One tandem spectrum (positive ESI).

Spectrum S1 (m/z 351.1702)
131.049[4](C9H7O+) 144.081[100](C10H10N+) 160.076[3] 163.075[4] 168.081[7](C12H10N+) 173.107[7](C11H13N2+) 196.076[4] 217.896[15] 228.101[19](C14H14NO2+) 243.113[6](C14H15N2O2+) 254.177[3] 276.162[6] 303.324[4] 321.160[6](C20H21N2O2+) 335.175[23]
Interpretation: C21H23N2O3+; most likely C21H22N2O3 as [M+H]+. No structure assigned. It comes off at 233 s.
Ranked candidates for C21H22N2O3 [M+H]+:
  COc1cc(C=CCC(=O)NCCc2c[nH]c3ccccc23)ccc1O (in silico) (0.15)
  COc1cccc2c1OCC(C(=O)NCCc1c[nH]c3ccccc13)C2 (0.05)
  COc1ccccc1OC1CN(C(=O)Cc2cn(C)c3ccccc23)C1 (0.03)
  other (0.77)

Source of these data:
Acquired on: Q Exactive HF
Study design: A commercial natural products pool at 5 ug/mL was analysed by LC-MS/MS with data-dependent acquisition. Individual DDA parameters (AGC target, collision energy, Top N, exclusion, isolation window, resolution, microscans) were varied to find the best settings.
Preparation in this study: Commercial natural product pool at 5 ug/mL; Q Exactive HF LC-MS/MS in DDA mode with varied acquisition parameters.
Run details: material: commercial natural products pool; dose: 5 ug/mL; method: DDA, isotope exclusion off
Data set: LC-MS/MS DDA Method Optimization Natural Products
